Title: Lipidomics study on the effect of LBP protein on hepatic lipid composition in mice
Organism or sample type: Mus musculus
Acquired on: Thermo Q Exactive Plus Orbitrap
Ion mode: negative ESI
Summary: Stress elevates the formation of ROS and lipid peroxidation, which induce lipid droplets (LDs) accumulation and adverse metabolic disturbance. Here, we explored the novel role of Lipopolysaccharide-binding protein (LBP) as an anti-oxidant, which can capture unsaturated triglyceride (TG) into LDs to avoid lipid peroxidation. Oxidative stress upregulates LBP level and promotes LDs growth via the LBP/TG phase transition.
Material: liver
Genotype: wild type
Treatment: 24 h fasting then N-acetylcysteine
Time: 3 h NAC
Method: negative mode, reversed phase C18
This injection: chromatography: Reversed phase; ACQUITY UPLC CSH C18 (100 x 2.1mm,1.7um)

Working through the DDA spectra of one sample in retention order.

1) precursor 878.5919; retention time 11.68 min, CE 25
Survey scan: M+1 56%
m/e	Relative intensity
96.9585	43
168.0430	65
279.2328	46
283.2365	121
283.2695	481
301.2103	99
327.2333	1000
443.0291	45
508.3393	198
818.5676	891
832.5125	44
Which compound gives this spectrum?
Likely formula C48H84NO8P ([M+HCOO]-, ion C49H85NO10P-). Likely class: Glycerophospholipids.
Fragment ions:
- m/z 818.5676 C47H81NO8P- loss of C2H4O2
- m/z 508.3393 C25H51NO7P-
- m/z 327.2333 C22H31O2-
- m/z 279.2328 C18H31O2-
- m/z 168.0430 C4H11NO4P-

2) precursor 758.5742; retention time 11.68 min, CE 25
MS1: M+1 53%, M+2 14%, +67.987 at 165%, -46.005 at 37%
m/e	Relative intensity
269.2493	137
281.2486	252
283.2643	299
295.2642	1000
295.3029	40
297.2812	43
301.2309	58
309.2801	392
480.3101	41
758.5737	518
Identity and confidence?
Composition C42H81NO8P-; not identified further. Likely class: Glycerophospholipids.
Fragment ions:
- m/z 758.5737 C42H81NO8P- (precursor)
- m/z 480.3101 C23H47NO7P-
- m/z 309.2801 C20H37O2-
- m/z 295.2642 C19H35O2-
- m/z 283.2643 C18H35O2-
- m/z 281.2486 C18H33O2-
- m/z 269.2493 C17H33O2-

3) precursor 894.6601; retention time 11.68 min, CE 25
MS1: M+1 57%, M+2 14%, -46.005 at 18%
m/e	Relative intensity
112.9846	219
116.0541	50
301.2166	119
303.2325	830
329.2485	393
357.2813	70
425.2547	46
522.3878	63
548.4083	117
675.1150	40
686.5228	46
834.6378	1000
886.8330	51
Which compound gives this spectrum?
Composition C51H93NO9P-; not identified further. Likely class: Glycerophospholipids.
Fragment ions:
- m/z 834.6378 C49H89NO7P- loss of C2H4O2
- m/z 548.4083 C29H59NO6P-
- m/z 329.2485 C22H33O2-
- m/z 303.2325 C20H31O2-
- m/z 301.2166 C20H29O2-

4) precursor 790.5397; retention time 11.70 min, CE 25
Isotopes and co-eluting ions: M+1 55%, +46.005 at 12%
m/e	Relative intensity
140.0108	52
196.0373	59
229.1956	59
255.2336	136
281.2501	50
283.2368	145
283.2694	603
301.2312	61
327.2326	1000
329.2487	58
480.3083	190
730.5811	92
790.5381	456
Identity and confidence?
Likely formula C45H78NO8P ([M-H]-, ion C45H77NO8P-). Likely class: Glycerophospholipids.
Fragment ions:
- m/z 790.5381 C45H77NO8P- (precursor)
- m/z 480.3083 C23H47NO7P-
- m/z 329.2487 C22H33O2-
- m/z 327.2326 C22H31O2-
- m/z 255.2336 C16H31O2-
- m/z 229.1956 C17H25-
- m/z 196.0373 C5H11NO5P-
- m/z 140.0108 C2H7NO4P-

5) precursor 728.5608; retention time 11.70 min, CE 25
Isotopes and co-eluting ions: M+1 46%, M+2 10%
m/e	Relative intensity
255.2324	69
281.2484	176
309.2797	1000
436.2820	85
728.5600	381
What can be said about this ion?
Composition C41H79NO7P-; not identified further. Likely class: Glycerophospholipids.
Fragment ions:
- m/z 728.5600 C41H79NO7P- (precursor)
- m/z 436.2820 C21H43NO6P-
- m/z 309.2797 C20H37O2-
- m/z 281.2484 C18H33O2-
- m/z 255.2324 C16H31O2-

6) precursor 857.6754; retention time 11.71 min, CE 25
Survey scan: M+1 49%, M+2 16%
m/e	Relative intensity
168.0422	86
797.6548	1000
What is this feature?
[M+HCOO]- of SM 42:2;O2, C47H93N2O6P (rule-based lipid annotation).
Fragment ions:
- m/z 797.6548 C46H90N2O6P- loss of C2H4O2
- m/z 168.0422 C4H11NO4P-

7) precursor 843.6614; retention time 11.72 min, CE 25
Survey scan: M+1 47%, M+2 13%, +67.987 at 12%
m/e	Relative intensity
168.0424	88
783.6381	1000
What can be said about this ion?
Fragments are those of a sphingomyelin. Mass fits SM 41:2;O2, C46H91N2O6P, as [M+HCOO]-.
Fragment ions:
- m/z 783.6381 C45H88N2O6P- loss of C2H4O2
- m/z 168.0424 C4H11NO4P-

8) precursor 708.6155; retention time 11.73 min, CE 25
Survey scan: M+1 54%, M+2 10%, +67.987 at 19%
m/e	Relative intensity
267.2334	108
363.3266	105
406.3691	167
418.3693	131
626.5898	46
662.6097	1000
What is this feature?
Composition C43H82NO6-; not identified further. Likely class: Sphingolipids.
Fragment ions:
- m/z 662.6097 C42H80NO4- loss of CH2O2
- m/z 418.3693 C27H48NO2-
- m/z 406.3691 C26H48NO2-
- m/z 363.3266 C24H43O2-
- m/z 267.2334 C17H31O2-

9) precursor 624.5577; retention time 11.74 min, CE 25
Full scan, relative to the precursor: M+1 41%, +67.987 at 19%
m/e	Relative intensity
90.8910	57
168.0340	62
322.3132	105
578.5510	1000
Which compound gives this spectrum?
Composition C38H74NO5-; not identified further.
Fragment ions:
- m/z 578.5510 C37H72NO3- loss of CH2O2

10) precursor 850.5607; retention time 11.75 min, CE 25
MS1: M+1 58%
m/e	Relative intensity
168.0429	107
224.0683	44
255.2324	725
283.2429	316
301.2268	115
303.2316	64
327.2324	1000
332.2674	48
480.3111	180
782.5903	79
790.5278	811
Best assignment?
Lipid PC 38:6 (C46H80NO8P, [M+HCOO]-); chains and positions are not fixed.
Fragment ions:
- m/z 480.3111 C30H42NO4-
- m/z 327.2324 C22H31O2-
- m/z 283.2429 C21H31-
- m/z 255.2324 C16H31O2-
- m/z 224.0683 C7H15NO5P-
- m/z 168.0429 C4H11NO4P-

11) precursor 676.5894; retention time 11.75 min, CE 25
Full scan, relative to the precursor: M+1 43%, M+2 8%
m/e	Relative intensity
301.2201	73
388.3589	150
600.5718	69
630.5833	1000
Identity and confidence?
Composition C42H78NO5-; not identified further.
Fragment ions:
- m/z 630.5833 C41H76NO3- loss of CH2O2
- m/z 600.5718 C40H74NO2- loss of C2H4O3
- m/z 388.3589 C26H46NO-

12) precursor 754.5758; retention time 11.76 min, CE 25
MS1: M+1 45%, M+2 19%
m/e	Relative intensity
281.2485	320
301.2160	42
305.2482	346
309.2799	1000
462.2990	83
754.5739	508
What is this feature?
Likely formula C43H82NO7P ([M-H]-, ion C43H81NO7P-). Likely class: Glycerophospholipids.
Fragment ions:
- m/z 754.5739 C43H81NO7P- (precursor)
- m/z 462.2990 C23H45NO6P-
- m/z 309.2799 C20H37O2-
- m/z 305.2482 C20H33O2-
- m/z 281.2485 C18H33O2-

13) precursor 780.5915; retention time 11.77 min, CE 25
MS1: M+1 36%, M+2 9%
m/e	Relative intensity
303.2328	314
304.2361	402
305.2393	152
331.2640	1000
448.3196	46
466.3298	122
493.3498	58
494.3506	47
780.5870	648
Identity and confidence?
Likely formula C45H84NO7P ([M-H]-, ion C45H83NO7P-).
Fragment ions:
- m/z 780.5870 C45H83NO7P- (precursor)
- m/z 466.3298 C23H49NO6P-
- m/z 448.3196 C23H47NO5P-
- m/z 331.2640 C22H35O2-
- m/z 303.2328 C20H31O2-

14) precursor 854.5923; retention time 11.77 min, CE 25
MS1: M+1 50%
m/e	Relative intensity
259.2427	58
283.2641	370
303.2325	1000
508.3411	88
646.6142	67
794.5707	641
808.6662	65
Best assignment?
Lipid: PC 18:0_20:4 (C46H84NO8P, [M+HCOO]-).
Fragment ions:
- m/z 794.5707 C45H81NO8P- loss of C2H4O2
- m/z 646.6142 C42H80NO3-
- m/z 508.3411 C25H51NO7P-
- m/z 303.2325 C20H31O2-
- m/z 283.2641 C18H35O2-
- m/z 259.2427 C19H31-

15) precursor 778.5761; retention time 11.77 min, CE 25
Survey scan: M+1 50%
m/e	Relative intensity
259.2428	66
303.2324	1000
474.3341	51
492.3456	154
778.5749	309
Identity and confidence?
Likely formula C45H82NO7P ([M-H]-, ion C45H81NO7P-). Likely class: Glycerophospholipids.
Fragment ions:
- m/z 778.5749 C45H81NO7P- (precursor)
- m/z 492.3456 C25H51NO6P-
- m/z 474.3341 C25H49NO5P-
- m/z 303.2324 C20H31O2-
- m/z 259.2428 C19H31-

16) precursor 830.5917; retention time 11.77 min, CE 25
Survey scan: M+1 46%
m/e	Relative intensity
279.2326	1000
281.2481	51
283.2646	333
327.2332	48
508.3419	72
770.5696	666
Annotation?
[M+HCOO]- of PC 18:0_18:2, C44H84NO8P (rule-based lipid annotation).
Fragment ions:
- m/z 770.5696 C43H81NO8P- loss of C2H4O2
- m/z 327.2332 C22H31O2-
- m/z 283.2646 C18H35O2-
- m/z 281.2481 C18H33O2-
- m/z 279.2326 C18H31O2-

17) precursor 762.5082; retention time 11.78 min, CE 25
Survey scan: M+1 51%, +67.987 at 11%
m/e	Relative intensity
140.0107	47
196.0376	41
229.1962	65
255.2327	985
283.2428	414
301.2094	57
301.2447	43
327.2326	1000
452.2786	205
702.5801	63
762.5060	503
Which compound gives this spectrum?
[M-H]- of PE 16:0_22:6, C43H74NO8P (rule-based lipid annotation).
Fragment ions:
- m/z 762.5060 C43H73NO8P- (precursor)
- m/z 452.2786 C21H43NO7P-
- m/z 327.2326 C22H31O2-
- m/z 283.2428 C21H31-
- m/z 255.2327 C16H31O2-
- m/z 229.1962 C17H25-
- m/z 196.0376 C5H11NO5P-
- m/z 140.0107 C2H7NO4P-

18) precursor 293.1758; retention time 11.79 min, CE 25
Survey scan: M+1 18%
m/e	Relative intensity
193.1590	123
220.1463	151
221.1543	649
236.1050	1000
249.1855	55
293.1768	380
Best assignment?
Composition C17H25O4-; not identified further.
Fragment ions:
- m/z 293.1768 C17H25O4- (precursor)
- m/z 249.1855 C16H25O2- loss of CO2
- m/z 236.1050 C13H16O4-•
- m/z 221.1543 C14H21O2- loss of C3H4O2
- m/z 220.1463 C14H20O2-•
- m/z 193.1590 C13H21O-

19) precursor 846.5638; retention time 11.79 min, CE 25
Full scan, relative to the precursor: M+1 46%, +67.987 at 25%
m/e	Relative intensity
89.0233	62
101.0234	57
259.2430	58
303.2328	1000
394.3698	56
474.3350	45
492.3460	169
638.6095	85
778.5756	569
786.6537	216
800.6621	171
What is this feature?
Lipid PE O-40:5 (C45H82NO7P, [M-H+HCOONa]-); chains and positions are not fixed. Another ion of the same compound would help confirm this.
Fragment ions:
- m/z 778.5756 C45H81NO7P- loss of CHNaO2
- m/z 638.6095 C40H80NO4-
- m/z 394.3698 C25H48NO2-
- m/z 303.2328 C20H31O2-
- m/z 259.2430 C19H31-
- m/z 101.0234 C4H5O3-

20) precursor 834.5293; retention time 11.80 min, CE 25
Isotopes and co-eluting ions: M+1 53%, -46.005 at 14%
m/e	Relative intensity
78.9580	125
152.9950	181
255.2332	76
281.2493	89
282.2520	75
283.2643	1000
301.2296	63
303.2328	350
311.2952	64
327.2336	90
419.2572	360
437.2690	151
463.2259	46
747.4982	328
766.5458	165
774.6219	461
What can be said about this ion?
Lipid: PS 18:0_22:6 (C46H78NO10P, [M-H]-).
Fragment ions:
- m/z 747.4982 C43H72O8P- loss of C3H5NO2
- m/z 463.2259 C25H36O6P-
- m/z 437.2690 C28H37O4-
- m/z 419.2572 C21H40O6P-
- m/z 327.2336 C22H31O2-
- m/z 311.2952 C20H39O2-
- m/z 303.2328 C20H31O2-
- m/z 283.2643 C18H35O2-
- m/z 281.2493 C18H33O2-
- m/z 255.2332 C16H31O2-
- m/z 152.9950 C3H6O5P-

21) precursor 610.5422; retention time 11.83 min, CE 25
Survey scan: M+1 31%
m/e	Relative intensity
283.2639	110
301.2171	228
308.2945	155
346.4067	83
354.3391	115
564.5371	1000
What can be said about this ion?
Composition C37H72NO5-; not identified further.
Fragment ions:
- m/z 564.5371 C36H70NO3- loss of CH2O2
- m/z 301.2171 C20H29O2-
- m/z 283.2639 C18H35O2-

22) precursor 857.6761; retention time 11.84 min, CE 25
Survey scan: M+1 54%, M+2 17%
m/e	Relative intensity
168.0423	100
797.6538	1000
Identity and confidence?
Lipid SM 42:2;O2 (C47H93N2O6P, [M+HCOO]-); chains and positions are not fixed.
Fragment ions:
- m/z 797.6538 C46H90N2O6P- loss of C2H4O2
- m/z 168.0423 C4H11NO4P-
